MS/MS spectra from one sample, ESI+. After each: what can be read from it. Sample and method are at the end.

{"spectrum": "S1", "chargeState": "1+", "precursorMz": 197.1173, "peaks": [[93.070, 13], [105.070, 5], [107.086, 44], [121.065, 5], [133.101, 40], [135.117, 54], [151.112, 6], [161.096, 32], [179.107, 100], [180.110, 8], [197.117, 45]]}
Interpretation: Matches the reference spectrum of Loliolide. Formula C11H16O3, ion [M+H]+, structure CC1(C)CC(O)CC2(C)OC(=O)C=C12. Belongs to Benzofurans. tR 2.2 min.
Assigned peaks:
  93.070: C7H9+
  105.070: C8H9+ loss of C3H8O3
  107.086: C8H11+ loss of C3H6O3
  121.065: C8H9O+ loss of C3H8O2
  151.112: C10H15O+ loss of CH2O2
  161.096: C11H13O+ loss of 2 H2O
  179.107: C11H15O2+ loss of H2O
  197.117: precursor

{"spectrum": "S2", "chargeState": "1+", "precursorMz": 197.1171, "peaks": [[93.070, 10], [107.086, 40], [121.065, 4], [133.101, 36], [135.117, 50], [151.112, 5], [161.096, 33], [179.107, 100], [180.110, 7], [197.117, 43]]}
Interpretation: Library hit: Loliolide; C11H16O3; [M+H]+; CC1(C)CC(O)CC2(C)OC(=O)C=C12. Class: Organoheterocyclic compounds / Benzofurans. tR 2.3 min.
Assigned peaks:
  93.070: C7H9+
  107.086: C8H11+ loss of C3H6O3
  121.065: C8H9O+ loss of C3H8O2
  151.112: C10H15O+ loss of CH2O2
  161.096: C11H13O+ loss of 2 H2O
  179.107: C11H15O2+ loss of H2O
  197.117: precursor

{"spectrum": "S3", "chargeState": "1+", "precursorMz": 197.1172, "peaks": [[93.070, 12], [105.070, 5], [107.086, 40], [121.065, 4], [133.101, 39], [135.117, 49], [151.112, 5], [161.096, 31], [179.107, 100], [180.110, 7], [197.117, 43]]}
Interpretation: Neutral formula C11H16O3 ([M+H]+); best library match Loliolide, SMILES CC1(C)CC(O)CC2(C)OC(=O)C=C12. Compound class: Organoheterocyclic compounds / Benzofurans. tR 2.3 min.
Assigned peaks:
  93.070: C7H9+
  105.070: C8H9+ loss of C3H8O3
  107.086: C8H11+ loss of C3H6O3
  121.065: C8H9O+ loss of C3H8O2
  151.112: C10H15O+ loss of CH2O2
  161.096: C11H13O+ loss of 2 H2O
  179.107: C11H15O2+ loss of H2O
  197.117: precursor

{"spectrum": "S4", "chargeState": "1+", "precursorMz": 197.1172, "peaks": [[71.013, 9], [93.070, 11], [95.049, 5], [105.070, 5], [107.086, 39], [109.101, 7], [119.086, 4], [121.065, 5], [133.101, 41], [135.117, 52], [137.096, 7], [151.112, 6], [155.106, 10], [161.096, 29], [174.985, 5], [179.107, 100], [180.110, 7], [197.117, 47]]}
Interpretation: Putatively Loliolide (C11H16O3, [M+H]+): CC1(C)CC(O)CC2(C)OC(=O)C=C12. Class: Organoheterocyclic compounds / Benzofurans. tR 2.4 min.
Assigned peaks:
  93.070: C7H9+
  95.049: C6H7O+
  105.070: C8H9+ loss of C3H8O3
  107.086: C8H11+ loss of C3H6O3
  109.101: C8H13+ loss of C3H4O3
  119.086: C9H11+ loss of C2H6O3
  121.065: C8H9O+ loss of C3H8O2
  137.096: C9H13O+ loss of C2H4O2
  151.112: C10H15O+ loss of CH2O2
  161.096: C11H13O+ loss of 2 H2O
  179.107: C11H15O2+ loss of H2O
  197.117: precursor

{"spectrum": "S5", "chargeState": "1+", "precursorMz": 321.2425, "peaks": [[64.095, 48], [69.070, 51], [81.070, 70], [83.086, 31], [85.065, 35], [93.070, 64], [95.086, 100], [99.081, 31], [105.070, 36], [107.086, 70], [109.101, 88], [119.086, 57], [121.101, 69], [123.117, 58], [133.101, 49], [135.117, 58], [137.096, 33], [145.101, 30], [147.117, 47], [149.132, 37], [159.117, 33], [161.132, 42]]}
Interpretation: Tentative: Grindelic acid (C20H32O3, [M+H]+), CC1=CCC2C(C)(C)CCCC2(C)C12CCC(C)(CC(=O)O)O2, or a close isomer. Alternative with the same formula: 5-(1,2,4a,5-tetramethyl-7-oxo-3,4,8,8a-tetrahydro-2H-naphthalen-1-yl)-3-methylpentanoic acid (CC1=CC(=O)CC2C1(C)CCC(C)C2(C)CCC(C)CC(=O)O). Class: Prenol lipids. tR 3.3 min.
Assigned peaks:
  69.070: C5H9+
  81.070: C6H9+
  83.086: C6H11+
  85.065: C5H9O+
  93.070: C7H9+
  95.086: C7H11+
  99.081: C6H11O+
  105.070: C8H9+
  107.086: C8H11+
  109.101: C8H13+
  119.086: C9H11+
  137.096: C9H13O+
  149.132: C11H17+
  159.117: C12H15+
  161.132: C12H17+

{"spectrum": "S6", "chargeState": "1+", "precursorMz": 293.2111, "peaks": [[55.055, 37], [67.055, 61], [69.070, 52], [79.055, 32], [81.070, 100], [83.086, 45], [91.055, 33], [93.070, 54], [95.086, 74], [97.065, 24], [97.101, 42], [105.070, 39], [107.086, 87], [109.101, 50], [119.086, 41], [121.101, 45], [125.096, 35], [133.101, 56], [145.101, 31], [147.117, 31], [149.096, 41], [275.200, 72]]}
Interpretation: Lipid FA 18:3;O2 (C18H30O4, [M+H-H2O]+), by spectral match. Class: fatty acid. tR 3.3 min.
Assigned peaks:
  55.055: C4H7+
  67.055: C5H7+
  69.070: C5H9+
  79.055: C6H7+
  81.070: C6H9+
  83.086: C6H11+
  91.055: C7H7+
  93.070: C7H9+
  95.086: C7H11+
  97.065: C6H9O+
  97.101: C7H13+
  105.070: C8H9+
  107.086: C8H11+
  109.101: C8H13+
  119.086: C9H11+
  125.096: C8H13O+
  149.096: C10H13O+
  275.200: C18H27O2+ loss of H2O

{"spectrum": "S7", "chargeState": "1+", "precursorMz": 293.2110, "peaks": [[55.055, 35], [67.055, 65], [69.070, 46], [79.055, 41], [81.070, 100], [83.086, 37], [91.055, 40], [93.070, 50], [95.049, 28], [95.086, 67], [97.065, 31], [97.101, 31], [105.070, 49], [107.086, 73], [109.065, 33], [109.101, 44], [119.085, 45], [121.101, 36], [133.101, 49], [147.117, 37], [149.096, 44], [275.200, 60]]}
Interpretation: C18H32O5, seen as [M+H-2H2O]+: FA 18:2;O3. The places of the oxygens and of any double bond are not determined. (fatty acid). tR 3.4 min.
Assigned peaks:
  55.055: C4H7+
  67.055: C5H7+
  69.070: C5H9+
  79.055: C6H7+
  81.070: C6H9+
  83.086: C6H11+
  91.055: C7H7+
  93.070: C7H9+
  95.049: C6H7O+
  95.086: C7H11+
  97.065: C6H9O+
  97.101: C7H13+
  105.070: C8H9+
  107.086: C8H11+
  109.065: C7H9O+
  109.101: C8H13+
  119.085: C9H11+
  149.096: C10H13O+
  275.200: C18H27O2+ loss of H2O

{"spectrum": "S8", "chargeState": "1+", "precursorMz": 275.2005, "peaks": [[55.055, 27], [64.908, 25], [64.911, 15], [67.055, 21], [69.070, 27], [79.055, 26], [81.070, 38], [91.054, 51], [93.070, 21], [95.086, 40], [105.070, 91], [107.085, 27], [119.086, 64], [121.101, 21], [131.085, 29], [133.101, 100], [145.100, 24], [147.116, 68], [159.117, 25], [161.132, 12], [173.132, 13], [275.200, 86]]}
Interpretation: C18H28O3, seen as [M+H-H2O]+: FA 18:4;O. The places of the oxygens and of any double bond are not determined. Compound class: fatty acid. tR 3.5 min.
Assigned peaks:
  55.055: C4H7+
  67.055: C5H7+
  69.070: C5H9+
  79.055: C6H7+
  81.070: C6H9+
  91.054: C7H7+
  93.070: C7H9+
  95.086: C7H11+
  105.070: C8H9+
  107.085: C8H11+
  119.086: C9H11+
  131.085: C10H11+
  159.117: C12H15+
  161.132: C12H17+
  173.132: C13H17+
  275.200: precursor

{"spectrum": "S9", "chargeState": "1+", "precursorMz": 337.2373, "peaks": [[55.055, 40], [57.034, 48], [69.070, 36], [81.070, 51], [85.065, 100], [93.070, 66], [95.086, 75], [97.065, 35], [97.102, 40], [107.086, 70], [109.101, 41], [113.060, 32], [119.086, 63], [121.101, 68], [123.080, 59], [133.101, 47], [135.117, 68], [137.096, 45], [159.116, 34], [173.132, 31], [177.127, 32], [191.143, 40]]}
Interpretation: [M+H-H2O]+ of C20H34O5; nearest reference CC1CCC2(CO)C(C(=O)O)=CCCC2C1(C)CCC(CO)CCO, or a close isomer. (Lipids and lipid-like molecules > Prenol lipids). tR 3.6 min.
Assigned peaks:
  55.055: C4H7+
  69.070: C5H9+
  81.070: C6H9+
  85.065: C5H9O+
  93.070: C7H9+
  95.086: C7H11+
  97.065: C6H9O+
  107.086: C8H11+
  109.101: C8H13+
  119.086: C9H11+
  159.116: C12H15+
  173.132: C13H17+

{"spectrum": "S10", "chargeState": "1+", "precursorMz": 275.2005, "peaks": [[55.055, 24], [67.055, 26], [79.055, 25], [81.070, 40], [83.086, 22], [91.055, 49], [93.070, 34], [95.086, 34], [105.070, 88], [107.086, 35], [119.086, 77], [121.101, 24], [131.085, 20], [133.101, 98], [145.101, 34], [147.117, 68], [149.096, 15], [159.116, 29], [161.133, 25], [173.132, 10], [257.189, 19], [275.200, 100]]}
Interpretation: [M+H-H2O]+ of FA 18:4;O, C18H28O3; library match, given at the level the spectrum supports. The places of the oxygens and of any double bond are not determined. (fatty acid). tR 3.6 min.
Assigned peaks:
  55.055: C4H7+
  67.055: C5H7+
  79.055: C6H7+
  81.070: C6H9+
  83.086: C6H11+
  91.055: C7H7+
  93.070: C7H9+
  95.086: C7H11+
  105.070: C8H9+
  107.086: C8H11+
  119.086: C9H11+
  131.085: C10H11+
  149.096: C10H13O+
  159.116: C12H15+
  161.133: C12H17+
  173.132: C13H17+
  257.189: C18H25O+ loss of H2O
  275.200: precursor

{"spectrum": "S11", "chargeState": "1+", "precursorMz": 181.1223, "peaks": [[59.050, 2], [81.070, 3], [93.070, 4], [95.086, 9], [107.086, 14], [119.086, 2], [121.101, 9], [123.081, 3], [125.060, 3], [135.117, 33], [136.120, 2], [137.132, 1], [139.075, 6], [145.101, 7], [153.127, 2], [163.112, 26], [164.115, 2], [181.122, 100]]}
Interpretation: [M+H]+ of Dihydroactinidiolide (C11H16O2); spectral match. CC1(C)CCCC2(C)OC(=O)C=C12. Compound class: Organoheterocyclic compounds > Benzofurans. tR 3.7 min.
Assigned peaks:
  59.050: C3H7O+
  81.070: C6H9+
  93.070: C7H9+ loss of C4H8O2
  95.086: C7H11+ loss of C4H6O2
  107.086: C8H11+ loss of C3H6O2
  119.086: C9H11+ loss of C2H6O2
  123.081: C8H11O+ loss of C3H6O
  125.060: C7H9O2+ loss of C4H8
  137.132: C10H17+ loss of CO2
  139.075: C8H11O2+ loss of C3H6
  153.127: C10H17O+ loss of CO
  163.112: C11H15O+ loss of H2O
  181.122: precursor

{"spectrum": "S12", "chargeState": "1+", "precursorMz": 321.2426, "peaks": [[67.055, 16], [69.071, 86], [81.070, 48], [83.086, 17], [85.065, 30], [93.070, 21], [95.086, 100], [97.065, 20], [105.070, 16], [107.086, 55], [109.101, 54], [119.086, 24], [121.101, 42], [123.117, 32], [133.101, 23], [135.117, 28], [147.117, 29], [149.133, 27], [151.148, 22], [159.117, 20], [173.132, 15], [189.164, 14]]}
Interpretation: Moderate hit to Grindelic acid, CC1=CCC2C(C)(C)CCCC2(C)C12CCC(C)(CC(=O)O)O2; C20H32O3 as [M+H]+. The formula is firmer than the structure. Class: Prenol lipids. tR 3.7 min.
Assigned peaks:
  67.055: C5H7+
  69.071: C5H9+
  81.070: C6H9+
  83.086: C6H11+
  85.065: C5H9O+
  93.070: C7H9+
  95.086: C7H11+
  97.065: C6H9O+
  105.070: C8H9+
  107.086: C8H11+
  109.101: C8H13+
  119.086: C9H11+
  149.133: C11H17+
  159.117: C12H15+
  173.132: C13H17+
  189.164: C14H21+

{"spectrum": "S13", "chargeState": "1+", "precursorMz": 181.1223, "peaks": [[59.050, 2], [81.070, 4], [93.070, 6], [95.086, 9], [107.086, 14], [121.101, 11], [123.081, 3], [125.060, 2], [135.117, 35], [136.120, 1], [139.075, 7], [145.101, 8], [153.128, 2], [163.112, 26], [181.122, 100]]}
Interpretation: Putatively Dihydroactinidiolide (C11H16O2, [M+H]+): CC1(C)CCCC2(C)OC(=O)C=C12. Belongs to Benzofurans. tR 3.7 min.
Assigned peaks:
  59.050: C3H7O+
  81.070: C6H9+
  93.070: C7H9+ loss of C4H8O2
  95.086: C7H11+ loss of C4H6O2
  107.086: C8H11+ loss of C3H6O2
  123.081: C8H11O+ loss of C3H6O
  125.060: C7H9O2+ loss of C4H8
  139.075: C8H11O2+ loss of C3H6
  153.128: C10H17O+ loss of CO
  163.112: C11H15O+ loss of H2O
  181.122: precursor

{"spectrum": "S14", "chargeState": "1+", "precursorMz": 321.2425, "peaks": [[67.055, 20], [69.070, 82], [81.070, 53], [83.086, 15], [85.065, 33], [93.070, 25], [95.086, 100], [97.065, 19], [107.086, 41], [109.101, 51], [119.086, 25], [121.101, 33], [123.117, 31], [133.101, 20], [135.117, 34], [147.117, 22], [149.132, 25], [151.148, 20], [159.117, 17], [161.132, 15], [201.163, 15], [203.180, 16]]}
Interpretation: C20H32O3, [M+H]+: Grindelic acid or an isomer (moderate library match). C1CC(C)(CC(=O)O)OC12C(C)=CCC1C(C)(C)CCCC12C The isomer 6-Oxocativic acid (CC1=CC(=O)C2C(C)(C)CCCC2(C)C1CCC(C)CC(=O)O) fits about as well. Compound class: Lipids and lipid-like molecules / Prenol lipids. tR 3.8 min.
Assigned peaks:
  67.055: C5H7+
  69.070: C5H9+
  81.070: C6H9+
  83.086: C6H11+
  85.065: C5H9O+
  93.070: C7H9+
  95.086: C7H11+
  97.065: C6H9O+
  107.086: C8H11+
  109.101: C8H13+
  119.086: C9H11+
  149.132: C11H17+
  159.117: C12H15+
  161.132: C12H17+
  201.163: C15H21+

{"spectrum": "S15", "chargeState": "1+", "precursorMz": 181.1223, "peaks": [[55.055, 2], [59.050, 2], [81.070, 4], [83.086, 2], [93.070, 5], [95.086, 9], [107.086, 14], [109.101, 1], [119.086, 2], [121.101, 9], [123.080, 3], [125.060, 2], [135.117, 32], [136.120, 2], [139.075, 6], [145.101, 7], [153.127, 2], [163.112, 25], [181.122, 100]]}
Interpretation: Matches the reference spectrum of Dihydroactinidiolide. Formula C11H16O2, ion [M+H]+, structure CC1(C)CCCC2(C)OC(=O)C=C12. Compound class: Benzofurans. tR 3.8 min.
Assigned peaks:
  55.055: C4H7+
  59.050: C3H7O+
  81.070: C6H9+
  83.086: C6H11+ loss of C5H6O2
  93.070: C7H9+ loss of C4H8O2
  95.086: C7H11+ loss of C4H6O2
  107.086: C8H11+ loss of C3H6O2
  109.101: C8H13+ loss of C3H4O2
  119.086: C9H11+ loss of C2H6O2
  123.080: C8H11O+ loss of C3H6O
  125.060: C7H9O2+ loss of C4H8
  139.075: C8H11O2+ loss of C3H6
  153.127: C10H17O+ loss of CO
  163.112: C11H15O+ loss of H2O
  181.122: precursor

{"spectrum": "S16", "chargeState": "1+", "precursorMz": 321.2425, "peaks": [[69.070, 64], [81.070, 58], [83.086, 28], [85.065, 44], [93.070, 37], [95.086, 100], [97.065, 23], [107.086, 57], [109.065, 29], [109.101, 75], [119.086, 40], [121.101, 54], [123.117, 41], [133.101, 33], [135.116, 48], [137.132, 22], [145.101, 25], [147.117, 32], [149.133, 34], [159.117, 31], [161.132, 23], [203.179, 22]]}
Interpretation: Tentative: Grindelic acid (C20H32O3, [M+H]+), CC1=CCC2C(C)(C)CCCC2(C)C12CCC(C)(CC(=O)O)O2, or a close isomer. Compound class: Lipids and lipid-like molecules > Prenol lipids. tR 3.9 min.
Assigned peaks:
  69.070: C5H9+
  81.070: C6H9+
  83.086: C6H11+
  85.065: C5H9O+
  93.070: C7H9+
  95.086: C7H11+
  97.065: C6H9O+
  107.086: C8H11+
  109.101: C8H13+
  119.086: C9H11+
  149.133: C11H17+
  159.117: C12H15+
  161.132: C12H17+

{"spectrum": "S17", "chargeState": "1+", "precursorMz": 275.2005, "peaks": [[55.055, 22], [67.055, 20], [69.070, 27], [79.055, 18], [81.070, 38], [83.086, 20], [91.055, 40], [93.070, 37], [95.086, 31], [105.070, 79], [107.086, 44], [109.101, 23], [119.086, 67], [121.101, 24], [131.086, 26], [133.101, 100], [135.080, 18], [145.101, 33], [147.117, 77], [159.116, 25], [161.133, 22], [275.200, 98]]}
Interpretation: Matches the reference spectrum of FA 18:4;O: C18H28O3, ion [M+H-H2O]+. Compound class: fatty acid. tR 3.9 min.
Assigned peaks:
  55.055: C4H7+
  67.055: C5H7+
  69.070: C5H9+
  79.055: C6H7+
  81.070: C6H9+
  83.086: C6H11+
  91.055: C7H7+
  93.070: C7H9+
  95.086: C7H11+
  105.070: C8H9+
  107.086: C8H11+
  109.101: C8H13+
  119.086: C9H11+
  131.086: C10H11+
  135.080: C9H11O+
  159.116: C12H15+
  161.133: C12H17+
  275.200: precursor

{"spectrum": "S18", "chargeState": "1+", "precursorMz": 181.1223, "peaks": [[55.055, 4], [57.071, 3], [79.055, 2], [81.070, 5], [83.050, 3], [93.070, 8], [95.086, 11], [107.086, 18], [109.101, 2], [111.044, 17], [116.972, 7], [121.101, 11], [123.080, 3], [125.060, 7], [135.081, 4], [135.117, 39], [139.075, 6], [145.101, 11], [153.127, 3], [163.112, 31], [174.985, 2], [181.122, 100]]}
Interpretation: [M+H]+, C11H16O2, CC1(C)CCCC2(C)OC(=O)C=C12, Dihydroactinidiolide [level 2]. Class: Organoheterocyclic compounds > Benzofurans. tR 3.9 min.
Assigned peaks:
  55.055: C4H7+
  57.071: C4H9+
  79.055: C6H7+
  81.070: C6H9+
  93.070: C7H9+ loss of C4H8O2
  95.086: C7H11+ loss of C4H6O2
  107.086: C8H11+ loss of C3H6O2
  109.101: C8H13+ loss of C3H4O2
  111.044: C6H7O2+ loss of C5H10
  123.080: C8H11O+ loss of C3H6O
  125.060: C7H9O2+ loss of C4H8
  139.075: C8H11O2+ loss of C3H6
  153.127: C10H17O+ loss of CO
  163.112: C11H15O+ loss of H2O
  181.122: precursor

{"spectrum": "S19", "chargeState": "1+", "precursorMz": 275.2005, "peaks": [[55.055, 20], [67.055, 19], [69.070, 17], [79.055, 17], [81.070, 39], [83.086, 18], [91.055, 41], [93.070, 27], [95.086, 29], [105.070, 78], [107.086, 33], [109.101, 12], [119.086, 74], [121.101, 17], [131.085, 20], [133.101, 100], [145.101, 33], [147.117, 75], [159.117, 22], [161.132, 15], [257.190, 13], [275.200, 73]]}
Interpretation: C18H28O3, seen as [M+H-H2O]+: FA 18:4;O. Class: fatty acid. tR 3.9 min.
Assigned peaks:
  55.055: C4H7+
  67.055: C5H7+
  69.070: C5H9+
  79.055: C6H7+
  81.070: C6H9+
  83.086: C6H11+
  91.055: C7H7+
  93.070: C7H9+
  95.086: C7H11+
  105.070: C8H9+
  107.086: C8H11+
  109.101: C8H13+
  119.086: C9H11+
  131.085: C10H11+
  159.117: C12H15+
  257.190: C18H25O+ loss of H2O
  275.200: precursor

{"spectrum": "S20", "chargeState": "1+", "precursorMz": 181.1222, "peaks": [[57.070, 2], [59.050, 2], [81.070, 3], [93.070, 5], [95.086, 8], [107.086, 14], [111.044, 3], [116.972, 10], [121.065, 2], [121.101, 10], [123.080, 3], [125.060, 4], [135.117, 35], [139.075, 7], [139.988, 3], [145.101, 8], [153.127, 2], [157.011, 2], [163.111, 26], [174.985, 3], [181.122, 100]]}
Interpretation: [M+H]+, C11H16O2, CC1(C)CCCC2(C)OC(=O)C=C12, Dihydroactinidiolide [level 2]. Compound class: Organoheterocyclic compounds / Benzofurans. tR 4.0 min.
Assigned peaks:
  57.070: C4H9+
  59.050: C3H7O+
  81.070: C6H9+
  93.070: C7H9+ loss of C4H8O2
  95.086: C7H11+ loss of C4H6O2
  107.086: C8H11+ loss of C3H6O2
  111.044: C6H7O2+ loss of C5H10
  121.065: C8H9O+ loss of C3H8O
  123.080: C8H11O+ loss of C3H6O
  125.060: C7H9O2+ loss of C4H8
  139.075: C8H11O2+ loss of C3H6
  153.127: C10H17O+ loss of CO
  163.111: C11H15O+ loss of H2O
  181.122: precursor

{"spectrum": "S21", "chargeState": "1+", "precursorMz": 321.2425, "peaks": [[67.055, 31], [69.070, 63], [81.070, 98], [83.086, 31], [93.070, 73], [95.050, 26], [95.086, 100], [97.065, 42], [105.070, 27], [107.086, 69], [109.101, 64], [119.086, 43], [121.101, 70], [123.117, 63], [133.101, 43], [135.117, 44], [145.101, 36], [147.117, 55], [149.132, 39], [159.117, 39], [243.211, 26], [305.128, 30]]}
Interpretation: Level 3: C20H32O3 | [M+H]+ | Grindelic acid or isomer | CC1=CCC2C(C)(C)CCCC2(C)C12CCC(C)(CC(=O)O)O2. Class: Lipids and lipid-like molecules > Prenol lipids. tR 4.0 min.
Assigned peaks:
  67.055: C5H7+
  69.070: C5H9+
  81.070: C6H9+
  83.086: C6H11+
  93.070: C7H9+
  95.050: C6H7O+
  95.086: C7H11+
  97.065: C6H9O+
  105.070: C8H9+
  107.086: C8H11+
  109.101: C8H13+
  119.086: C9H11+
  149.132: C11H17+
  159.117: C12H15+

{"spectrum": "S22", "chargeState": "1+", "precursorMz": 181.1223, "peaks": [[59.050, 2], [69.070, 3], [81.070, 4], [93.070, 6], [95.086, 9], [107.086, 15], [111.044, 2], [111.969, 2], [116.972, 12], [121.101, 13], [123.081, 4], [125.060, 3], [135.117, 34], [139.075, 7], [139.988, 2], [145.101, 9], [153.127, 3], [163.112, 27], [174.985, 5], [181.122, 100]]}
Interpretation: Neutral formula C11H16O2 ([M+H]+); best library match Dihydroactinidiolide, SMILES CC1(C)CCCC2(C)OC(=O)C=C12. Belongs to Organoheterocyclic compounds > Benzofurans. tR 4.0 min.
Assigned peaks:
  59.050: C3H7O+
  69.070: C5H9+
  81.070: C6H9+
  93.070: C7H9+ loss of C4H8O2
  95.086: C7H11+ loss of C4H6O2
  107.086: C8H11+ loss of C3H6O2
  111.044: C6H7O2+ loss of C5H10
  123.081: C8H11O+ loss of C3H6O
  125.060: C7H9O2+ loss of C4H8
  139.075: C8H11O2+ loss of C3H6
  153.127: C10H17O+ loss of CO
  163.112: C11H15O+ loss of H2O
  181.122: precursor

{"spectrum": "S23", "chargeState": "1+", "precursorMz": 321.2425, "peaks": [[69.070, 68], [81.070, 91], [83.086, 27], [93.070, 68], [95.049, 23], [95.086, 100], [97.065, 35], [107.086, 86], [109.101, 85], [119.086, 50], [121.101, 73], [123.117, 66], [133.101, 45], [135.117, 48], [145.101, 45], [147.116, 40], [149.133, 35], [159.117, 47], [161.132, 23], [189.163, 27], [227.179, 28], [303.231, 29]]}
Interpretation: Level 3: C20H32O3 | [M+H]+ | Grindelic acid or isomer | C1CC(C)(C)C2CC=C(C)C3(CCC(C)(CC(=O)O)O3)C2(C)C1 Could also be CC1=CCC(C(C)(C)O)CCC(C)=CCCC(C(=O)O)=CCC1. Compound class: Lipids and lipid-like molecules / Prenol lipids. tR 4.0 min.
Assigned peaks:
  69.070: C5H9+
  81.070: C6H9+
  83.086: C6H11+
  93.070: C7H9+
  95.049: C6H7O+
  95.086: C7H11+
  97.065: C6H9O+
  107.086: C8H11+
  109.101: C8H13+
  119.086: C9H11+
  149.133: C11H17+
  159.117: C12H15+
  161.132: C12H17+

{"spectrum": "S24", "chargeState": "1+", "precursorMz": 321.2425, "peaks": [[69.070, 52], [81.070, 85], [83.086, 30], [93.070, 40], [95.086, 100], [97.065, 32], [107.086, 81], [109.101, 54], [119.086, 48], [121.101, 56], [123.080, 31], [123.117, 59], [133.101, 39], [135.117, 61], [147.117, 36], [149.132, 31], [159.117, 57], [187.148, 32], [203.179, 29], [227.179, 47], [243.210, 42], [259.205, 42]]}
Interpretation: Tentative: Grindelic acid (C20H32O3, [M+H]+), CC1=CCC2C(C)(C)CCCC2(C)C12CCC(C)(CC(=O)O)O2, or a close isomer. Could also be CC1=CCC(C(C)(C)O)CCC(C)=CCCC(C(=O)O)=CCC1. (Lipids and lipid-like molecules > Prenol lipids). tR 4.1 min.
Assigned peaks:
  69.070: C5H9+
  81.070: C6H9+
  83.086: C6H11+
  93.070: C7H9+
  95.086: C7H11+
  97.065: C6H9O+
  107.086: C8H11+
  109.101: C8H13+
  119.086: C9H11+
  123.080: C8H11O+
  149.132: C11H17+
  159.117: C12H15+
  187.148: C14H19+
  203.179: C15H23+

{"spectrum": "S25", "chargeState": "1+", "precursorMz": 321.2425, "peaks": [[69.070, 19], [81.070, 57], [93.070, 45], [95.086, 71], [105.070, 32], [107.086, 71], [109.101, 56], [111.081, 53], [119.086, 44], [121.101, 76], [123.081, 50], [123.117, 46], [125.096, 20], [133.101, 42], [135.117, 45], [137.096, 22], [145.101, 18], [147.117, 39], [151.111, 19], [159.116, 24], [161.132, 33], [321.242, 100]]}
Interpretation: [M+H]+ of C20H32O3. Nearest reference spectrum Grindelic acid, CC1=CCC2C(C)(C)CCCC2(C)C12CCC(C)(CC(=O)O)O2; the fit is partial, so an isomer is as likely. Belongs to Lipids and lipid-like molecules > Prenol lipids. tR 4.1 min.
Assigned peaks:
  69.070: C5H9+
  81.070: C6H9+
  93.070: C7H9+
  95.086: C7H11+
  105.070: C8H9+
  107.086: C8H11+
  109.101: C8H13+
  111.081: C7H11O+
  119.086: C9H11+
  123.081: C8H11O+
  137.096: C9H13O+
  159.116: C12H15+
  161.132: C12H17+
  321.242: precursor

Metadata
Organism or sample type: Euphorbiaceae
Mass spectrometer: Q-Exactive Plus
Preparation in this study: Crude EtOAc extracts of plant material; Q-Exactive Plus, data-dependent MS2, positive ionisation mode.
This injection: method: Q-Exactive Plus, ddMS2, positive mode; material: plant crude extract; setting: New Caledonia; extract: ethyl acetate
Title: New Caledonian Euphorbiaceae part1
